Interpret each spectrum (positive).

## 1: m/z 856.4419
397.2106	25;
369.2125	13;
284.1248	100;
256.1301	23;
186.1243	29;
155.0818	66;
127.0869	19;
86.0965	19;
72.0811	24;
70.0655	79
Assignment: C37H62N9O14+; most likely C37H61N9O14 as [M+H]+. No structure assigned. Estimated probability 0.96. Elutes at 4.0 min.
Peak assignments: 70.0655 C4H8N+ | 72.0811 C4H10N+ | 86.0965 C5H12N+ | 127.0869 C6H11N2O+ | 155.0818 C7H11N2O2+ | 186.1243 C8H16N3O2+ | 397.2106 C19H25N8O2+

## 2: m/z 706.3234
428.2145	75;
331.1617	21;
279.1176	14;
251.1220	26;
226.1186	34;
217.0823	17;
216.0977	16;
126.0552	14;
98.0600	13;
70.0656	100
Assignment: C32H48N7O9S+; most likely C32H47N7O9S as [M+H]+. No structure assigned. Likely class: Polypeptides. Estimated probability 0.95. Elutes at 4.0 min.
Peak assignments: 70.0656 C4H8N+ | 98.0600 C5H8NO+ | 126.0552 C6H8NO2+ | 216.0977 C8H14N3O4+ | 217.0823 C8H13N2O5+ | 226.1186 C10H16N3O3+ | 251.1220 C13H19N2OS+ | 279.1176 C22H15+ | 331.1617 C13H23N4O6+ | 428.2145 C18H30N5O7+
Possible structures for C32H47N7O9S [M+H]+ (probability): CSCCC(N)C(=O)NC(Cc1ccccc1)C(=O)N1CCCC1C(=O)N1CCCC1C(=O)NC(CCC(N)=O)C(=O)NC(CO)C(=O)O (in silico) 0.18 | none of these 0.82

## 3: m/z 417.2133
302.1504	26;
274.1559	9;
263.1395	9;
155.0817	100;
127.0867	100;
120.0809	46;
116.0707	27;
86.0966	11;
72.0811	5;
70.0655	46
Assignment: C21H29N4O5+; most likely C21H28N4O5 as [M+H]+. No structure assigned. Likely class: Polypeptides. Estimated probability 1.00. Elutes at 4.0 min.
Peak assignments: 70.0655 C4H8N+ | 72.0811 C4H10N+ | 86.0966 C5H12N+ | 116.0707 C5H10NO2+ | 120.0809 C8H10N+ | 127.0867 C6H11N2O+ | 155.0817 C7H11N2O2+ | 263.1395 C14H19N2O3+ | 274.1559 C15H20N3O2+ | 302.1504 C16H20N3O3+
Possible structures for C21H28N4O5 [M+H]+ (probability): NCC(=O)N1CCCC1C(=O)NC(Cc1ccccc1)C(=O)N1CCCC1C(=O)O (in silico) 0.21 | none of these 0.79

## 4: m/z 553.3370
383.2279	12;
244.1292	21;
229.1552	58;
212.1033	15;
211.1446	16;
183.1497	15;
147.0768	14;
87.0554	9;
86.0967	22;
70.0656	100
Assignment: C26H45N6O7+; most likely C26H44N6O7 as [M+H]+. No structure assigned. Estimated probability 0.97. Elutes at 4.0 min.
Peak assignments: 70.0656 C4H8N+ | 86.0967 C5H12N+ | 87.0554 C3H7N2O+ | 147.0768 C5H11N2O3+ | 183.1497 C10H19N2O+ | 211.1446 C11H19N2O2+ | 212.1033 C9H14N3O3+ | 229.1552 C11H21N2O3+ | 244.1292 C10H18N3O4+

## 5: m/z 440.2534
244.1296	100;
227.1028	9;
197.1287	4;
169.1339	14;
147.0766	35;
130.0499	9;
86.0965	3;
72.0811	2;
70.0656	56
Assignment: C20H34N5O6+; most likely C20H33N5O6 as [M+H]+. No structure assigned. Likely class: Polypeptides. Estimated probability 1.00. Elutes at 4.1 min.
Peak assignments: 70.0656 C4H8N+ | 130.0499 C5H8NO3+ | 147.0766 C5H11N2O3+ | 169.1339 C9H17N2O+ | 227.1028 C10H15N2O4+ | 244.1296 C10H18N3O4+
Possible structures for C20H33N5O6 [M+H]+ (probability): CC(C)C(NC(=O)C1CCCN1)C(=O)N1CCCC1C(=O)NC(CCC(N)=O)C(=O)O (in silico) 0.22 | none of these 0.78

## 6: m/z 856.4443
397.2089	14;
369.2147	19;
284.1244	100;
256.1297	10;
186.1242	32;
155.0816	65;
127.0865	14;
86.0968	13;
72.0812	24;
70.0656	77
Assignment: C37H62N9O14+; most likely C37H61N9O14 as [M+H]+. No structure assigned. Estimated probability 0.97. Elutes at 4.1 min.
Peak assignments: 70.0656 C4H8N+ | 72.0812 C4H10N+ | 86.0968 C5H12N+ | 127.0865 C6H11N2O+ | 155.0816 C7H11N2O2+ | 186.1242 C8H16N3O2+ | 256.1297 C11H18N3O4+ | 284.1244 C12H18N3O5+

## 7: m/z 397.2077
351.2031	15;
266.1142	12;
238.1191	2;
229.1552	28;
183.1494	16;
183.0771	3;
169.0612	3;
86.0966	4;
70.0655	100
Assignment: C18H29N4O6+; most likely C18H28N4O6 as [M+H]+. No structure assigned. Likely class: Polypeptides. Estimated probability 0.91. Elutes at 4.1 min.
Peak assignments: 70.0655 C4H8N+ | 183.1494 C10H19N2O+ | 229.1552 C11H21N2O3+ | 266.1142 C12H16N3O4+ | 351.2031 C17H27N4O4+
Possible structures for C18H28N4O6 [M+H]+ (probability): CCC(C)C(NC(=O)C1CCCN1C(=O)CNC(=O)C1CCC(=O)N1)C(=O)O (in silico) 0.11 | CC(C)CC(NC(=O)C1CCCN1C(=O)CNC(=O)C1CCC(=O)N1)C(=O)O (in silico) 0.03 | none of these 0.86

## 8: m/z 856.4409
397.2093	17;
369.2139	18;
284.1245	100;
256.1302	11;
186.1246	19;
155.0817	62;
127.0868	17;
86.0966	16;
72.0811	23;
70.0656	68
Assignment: C37H62N9O14+; most likely C37H61N9O14 as [M+H]+. No structure assigned. Likely class: Carboxylic acids and derivatives. Estimated probability 0.97. Elutes at 4.1 min.
Peak assignments: 70.0656 C4H8N+ | 72.0811 C4H10N+ | 86.0966 C5H12N+ | 127.0868 C6H11N2O+ | 155.0817 C7H11N2O2+ | 186.1246 C8H16N3O2+ | 284.1245 C12H18N3O5+

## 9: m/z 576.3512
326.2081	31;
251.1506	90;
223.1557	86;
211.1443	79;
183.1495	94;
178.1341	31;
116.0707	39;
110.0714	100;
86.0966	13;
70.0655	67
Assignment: C28H46N7O6+; most likely C28H45N7O6 as [M+H]+. No structure assigned. Likely class: Polypeptides. Estimated probability 1.00. Elutes at 4.1 min.
Peak assignments: 70.0655 C4H8N+ | 86.0966 C5H12N+ | 110.0714 C5H8N3+ | 116.0707 C5H10NO2+ | 178.1341 C10H16N3+ | 183.1495 C10H19N2O+ | 211.1443 C11H19N2O2+ | 223.1557 C11H19N4O+ | 251.1506 C12H19N4O2+
Possible structures for C28H45N7O6 [M+H]+ (probability): CC(C)CC(NC(=O)C1CCCN1C(=O)C(CC(C)C)NC(=O)C(N)Cc1cnc[nH]1)C(=O)N1CCCC1C(=O)O 0.30 | CC(C)CC(N)C(=O)NC(Cc1cnc[nH]1)C(=O)N1CCCC1C(=O)NC(CC(C)C)C(=O)N1CCCC1C(=O)O (in silico) 0.04 | none of these 0.66

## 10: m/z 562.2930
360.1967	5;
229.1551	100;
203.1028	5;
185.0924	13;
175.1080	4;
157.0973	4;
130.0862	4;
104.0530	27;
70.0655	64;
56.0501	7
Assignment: C24H44N5O8S+; most likely C24H43N5O8S as [M+H]+. No structure assigned. Estimated probability 0.96. Elutes at 4.2 min.
Peak assignments: 56.0501 C3H6N+ | 70.0655 C4H8N+ | 104.0530 C4H10NS+ | 130.0862 C6H12NO2+ | 175.1080 C7H15N2O3+ | 185.0924 C8H13N2O3+ | 203.1028 C8H15N2O4+ | 229.1551 C11H21N2O3+
Possible structures for C24H43N5O8S [M+H]+ (probability): CSCCC(NC(=O)C(NC(=O)C(N)C(C)O)C(C)O)C(=O)N1CCCC1C(=O)NC(CC(C)C)C(=O)O (in silico) 0.07 | CCC(C)C(NC(=O)C1CCCN1C(=O)C(CCSC)NC(=O)C(NC(=O)C(N)C(C)O)C(C)O)C(=O)O (in silico) 0.05 | none of these 0.88

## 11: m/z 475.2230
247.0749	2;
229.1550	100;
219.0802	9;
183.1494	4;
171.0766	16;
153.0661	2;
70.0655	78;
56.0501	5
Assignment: Ion formula C20H35N4O7S+; adduct and structure open. Estimated probability 1.00. Elutes at 4.2 min.
Peak assignments: 56.0501 C3H6N+ | 70.0655 C4H8N+ | 171.0766 C7H11N2O3+ | 183.1494 C10H19N2O+ | 229.1550 C11H21N2O3+

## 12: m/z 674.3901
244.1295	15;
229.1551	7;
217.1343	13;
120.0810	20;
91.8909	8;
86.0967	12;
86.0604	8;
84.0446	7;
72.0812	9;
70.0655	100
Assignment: Ion formula C33H52N7O8+; adduct and structure open. Estimated probability 0.96. Elutes at 4.2 min.
Peak assignments: 70.0655 C4H8N+ | 72.0812 C4H10N+ | 84.0446 C4H6NO+ | 86.0604 C4H8NO+ | 86.0967 C5H12N+ | 120.0810 C8H10N+ | 217.1343 C13H17N2O+ | 229.1551 C11H21N2O3+ | 244.1295 C10H18N3O4+

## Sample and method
Organism: Bacteroides thetaiotaomicron
MS platform: Q Exactive
Preparation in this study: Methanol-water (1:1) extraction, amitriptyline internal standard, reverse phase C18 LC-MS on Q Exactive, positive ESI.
Treatment: none (BHI only)
Dose: 10 uL
Material: culture supernatant
Extract: methanol-water (1:1)
Time: 12 h
Strain: VPI-5482
Method: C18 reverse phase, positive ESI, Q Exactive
Setting: anaerobic
Medium: diluted BHI
Study: Bacteroides thetaiotaomicron
Tags: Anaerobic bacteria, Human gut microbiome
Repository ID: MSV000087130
